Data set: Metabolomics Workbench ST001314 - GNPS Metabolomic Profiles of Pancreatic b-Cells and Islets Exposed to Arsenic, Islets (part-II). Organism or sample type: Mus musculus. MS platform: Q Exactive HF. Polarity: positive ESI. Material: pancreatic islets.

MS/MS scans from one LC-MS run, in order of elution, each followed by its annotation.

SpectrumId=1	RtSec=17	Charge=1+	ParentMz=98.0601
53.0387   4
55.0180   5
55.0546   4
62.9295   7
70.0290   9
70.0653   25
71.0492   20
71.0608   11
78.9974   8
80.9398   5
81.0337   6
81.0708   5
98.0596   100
The ion is C5H8NO+.
Peak assignments: 53.0387 C4H5+ (loss of CH3NO); 55.0180 C3H3O+ (loss of C2H5N); 55.0546 C4H7+ (loss of HNCO); 70.0290 C3H4NO+ (loss of C2H4); 70.0653 C4H8N+ (loss of CO); 71.0492 C4H7O+ (loss of HCN); 81.0337 C5H5O+ (loss of NH3); 98.0596 C5H8NO+ precursor

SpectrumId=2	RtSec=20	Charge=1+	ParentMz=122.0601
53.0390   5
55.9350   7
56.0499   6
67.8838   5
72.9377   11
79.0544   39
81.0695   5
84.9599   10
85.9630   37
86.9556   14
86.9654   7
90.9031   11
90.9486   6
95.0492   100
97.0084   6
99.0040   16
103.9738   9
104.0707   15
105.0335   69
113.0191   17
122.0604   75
The ion is C7H8NO+. Likely class: Benzene and substituted derivatives.
Peak assignments: 53.0390 C4H5+ (loss of C3H3NO); 56.0499 C3H6N+ (loss of C4H2O); 79.0544 C6H7+ (loss of HNCO); 95.0492 C6H7O+ (loss of HCN); 105.0335 C7H5O+ (loss of NH3); 122.0604 C7H8NO+ precursor

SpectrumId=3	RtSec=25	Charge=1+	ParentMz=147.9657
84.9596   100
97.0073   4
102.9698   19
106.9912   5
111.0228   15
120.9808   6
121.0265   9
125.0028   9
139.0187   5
No confident match or formula.

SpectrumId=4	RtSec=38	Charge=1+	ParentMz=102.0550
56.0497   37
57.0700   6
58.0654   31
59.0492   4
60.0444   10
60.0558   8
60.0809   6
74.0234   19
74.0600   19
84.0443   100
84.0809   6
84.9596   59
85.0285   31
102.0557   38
The ion is C4H8NO2+. May be an in-source fragment.
Peak assignments: 56.0497 C3H6N+ (loss of CH2O2); 58.0654 C3H8N+ (loss of CO2); 59.0492 C3H7O+ (loss of HNCO); 60.0444 C2H6NO+ (loss of C2H2O); 74.0234 C2H4NO2+ (loss of C2H4); 74.0600 C3H8NO+ (loss of CO); 84.0443 C4H6NO+ (loss of H2O); 85.0285 C4H5O2+ (loss of NH3); 102.0557 C4H8NO2+ precursor

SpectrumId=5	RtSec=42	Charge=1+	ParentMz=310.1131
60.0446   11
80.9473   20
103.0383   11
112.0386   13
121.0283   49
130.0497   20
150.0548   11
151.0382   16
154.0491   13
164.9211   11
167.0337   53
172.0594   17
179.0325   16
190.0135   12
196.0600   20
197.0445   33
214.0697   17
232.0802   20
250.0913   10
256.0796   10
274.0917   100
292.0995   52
[M+H]+ of N-acetylneuraminate (C11H19NO9); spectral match. CC(=O)NC1C(O)CC(O)(C(=O)O)OC1C(O)C(O)CO Ambiguous: Aceneuramic acid (CC(=O)NC(C(O)CC(=O)C(=O)O)C(O)C(O)C(O)CO) fits too. Compound class: Organic oxygen compounds / Organooxygen compounds.
Peak assignments: 60.0446 C2H6NO+; 103.0383 C4H7O3+; 112.0386 C5H6NO2+; 121.0283 C7H5O2+; 130.0497 C5H8NO3+; 150.0548 C8H8NO2+; 151.0382 C8H7O3+; 154.0491 C7H8NO3+; 167.0337 C8H7O4+; 172.0594 C7H10NO4+; 196.0600 C9H10NO4+; 197.0445 C9H9O5+; 250.0913 C9H16NO7+ (loss of C2H4O2); 274.0917 C11H16NO7+ (loss of 2 H2O)

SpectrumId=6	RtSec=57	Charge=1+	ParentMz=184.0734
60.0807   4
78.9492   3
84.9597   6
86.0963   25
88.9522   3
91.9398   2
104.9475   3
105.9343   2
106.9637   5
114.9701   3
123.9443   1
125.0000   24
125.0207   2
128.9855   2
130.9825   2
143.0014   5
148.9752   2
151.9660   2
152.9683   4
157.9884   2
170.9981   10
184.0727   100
The ion is C5H15NO4P+. Likely class: Organonitrogen compounds.
Peak assignments: 60.0807 C3H10N+; 86.0963 C5H12N+ (loss of H3PO4); 125.0000 C2H6O4P+ (loss of C3H9N); 184.0727 C5H15NO4P+ precursor

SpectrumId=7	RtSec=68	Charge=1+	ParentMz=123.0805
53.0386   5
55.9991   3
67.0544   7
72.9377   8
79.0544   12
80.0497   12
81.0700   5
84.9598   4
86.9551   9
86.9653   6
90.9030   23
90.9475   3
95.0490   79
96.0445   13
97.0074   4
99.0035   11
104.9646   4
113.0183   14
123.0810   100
C8H11O+; most likely C8H10O as [M+H]+. No structure assigned.
Peak assignments: 53.0386 C4H5+ (loss of C4H6O); 67.0544 C5H7+ (loss of C3H4O); 79.0544 C6H7+ (loss of C2H4O); 81.0700 C6H9+ (loss of C2H2O); 95.0490 C6H7O+ (loss of C2H4); 123.0810 C8H11O+ precursor
Possible structures for C8H10O [M+H]+ (probability): 4-Ethylphenol, CCc1ccc(O)cc1, p=0.24; 2-Ethylphenol, CCc1ccccc1O, p=0.15; Ethyl phenyl ether, CCOc1ccccc1, p=0.08; 3-Ethylphenol, CCc1cccc(O)c1, p=0.08; something else, p=0.45

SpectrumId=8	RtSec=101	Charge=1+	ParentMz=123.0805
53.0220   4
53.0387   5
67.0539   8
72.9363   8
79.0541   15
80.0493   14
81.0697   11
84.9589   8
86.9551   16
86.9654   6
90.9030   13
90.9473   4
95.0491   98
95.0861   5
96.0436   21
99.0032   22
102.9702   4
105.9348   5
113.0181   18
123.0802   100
C8H11O+; most likely C8H10O as [M+H]+. No structure assigned.
Peak assignments: 53.0387 C4H5+ (loss of C4H6O); 67.0539 C5H7+ (loss of C3H4O); 79.0541 C6H7+ (loss of C2H4O); 81.0697 C6H9+ (loss of C2H2O); 95.0491 C6H7O+ (loss of C2H4); 95.0861 C7H11+ (loss of CO); 123.0802 C8H11O+ precursor
Possible structures for C8H10O [M+H]+ (probability): 4-Ethylphenol, CCc1ccc(O)cc1, p=0.24; 2-Ethylphenol, CCc1ccccc1O, p=0.15; Ethyl phenyl ether, CCOc1ccccc1, p=0.08; 3-Ethylphenol, CCc1cccc(O)c1, p=0.08; something else, p=0.45

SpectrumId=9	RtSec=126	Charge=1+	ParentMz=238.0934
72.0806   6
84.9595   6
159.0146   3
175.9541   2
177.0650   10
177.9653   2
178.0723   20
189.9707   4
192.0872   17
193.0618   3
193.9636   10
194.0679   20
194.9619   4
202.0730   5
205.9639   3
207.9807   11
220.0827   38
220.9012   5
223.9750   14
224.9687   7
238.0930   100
C9H12N5O3+; most likely C9H11N5O3 as [M+H]+. No structure assigned. Likely class: Pteridines and derivatives.
Peak assignments: 178.0723 C7H8N5O+ (loss of C2H4O2); 192.0872 C8H10N5O+ (loss of CH2O2); 194.0679 C7H8N5O2+ (loss of C2H4O); 202.0730 C9H8N5O+ (loss of 2 H2O); 220.0827 C9H10N5O2+ (loss of H2O); 238.0930 C9H12N5O3+ precursor
Possible structures for C9H11N5O3 [M+H]+ (probability): 7-[(1R,2S)-1,2-dihydroxypropyl]-2-imino-4aH-pteridin-4-one, CC(O)C(O)C1=NC2=NC(=N)NC(=O)C2N=C1, p=0.21; Biopterin, CC(O)C(O)c1cnc2[nH]c(=N)nc(O)c2n1, p=0.21; something else, p=0.58

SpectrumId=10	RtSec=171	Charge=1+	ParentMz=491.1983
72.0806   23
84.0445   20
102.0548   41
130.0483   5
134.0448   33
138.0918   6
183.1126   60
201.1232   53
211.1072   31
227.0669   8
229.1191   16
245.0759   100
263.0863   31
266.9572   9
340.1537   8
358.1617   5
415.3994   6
C19H31N4O11+; most likely C19H30N4O11 as [M+H]+. No structure assigned. Likely class: Polypeptides.
Peak assignments: 72.0806 C4H10N+; 84.0445 C4H6NO+; 102.0548 C4H8NO2+; 134.0448 C4H8NO4+; 138.0918 C8H12NO+; 183.1126 C9H15N2O2+; 201.1232 C9H17N2O3+; 211.1072 C10H15N2O3+; 227.0669 C9H11N2O5+; 245.0759 C9H13N2O6+; 263.0863 C9H15N2O7+
Possible structures for C19H30N4O11 [M+H]+ (probability): CC(C)C(NC(=O)C(N)CCC(=O)O)C(=O)NC(CCC(=O)O)C(=O)NC(CC(=O)O)C(=O)O (in silico), p=0.18; something else, p=0.82

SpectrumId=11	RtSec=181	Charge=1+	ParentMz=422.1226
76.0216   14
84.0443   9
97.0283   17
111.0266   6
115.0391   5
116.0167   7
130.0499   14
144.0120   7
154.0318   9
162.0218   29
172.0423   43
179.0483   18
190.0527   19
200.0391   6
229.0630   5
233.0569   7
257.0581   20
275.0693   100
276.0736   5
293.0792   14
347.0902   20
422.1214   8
C15H24N3O9S+; most likely C15H23N3O9S as [M+H]+. No structure assigned. Likely class: Carboxylic acids and derivatives.
Peak assignments: 76.0216 C2H6NS+; 84.0443 C4H6NO+; 97.0283 C5H5O2+; 111.0266 C6H7S+; 115.0391 C5H7O3+; 116.0167 C4H6NOS+; 130.0499 C5H8NO3+; 144.0120 C5H6NO2S+; 154.0318 C7H8NOS+; 162.0218 C5H8NO3S+; 172.0423 C7H10NO2S+; 190.0527 C7H12NO3S+; 200.0391 C4H10NO8+; 257.0581 C10H13N2O4S+; 275.0693 C10H15N2O5S+; 293.0792 C10H17N2O6S+; 347.0902 C13H19N2O7S+ (loss of C2H5NO2); 422.1214 C15H24N3O9S+ precursor

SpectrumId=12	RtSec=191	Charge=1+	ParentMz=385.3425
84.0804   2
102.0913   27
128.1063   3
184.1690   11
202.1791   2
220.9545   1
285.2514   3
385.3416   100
C22H45N2O3+; most likely C22H44N2O3 as [M+H]+. No structure assigned.
Peak assignments: 84.0804 C5H10N+; 102.0913 C5H12NO+; 128.1063 C7H14NO+; 184.1690 C11H22NO+; 202.1791 C11H24NO2+; 385.3416 C22H45N2O3+ precursor
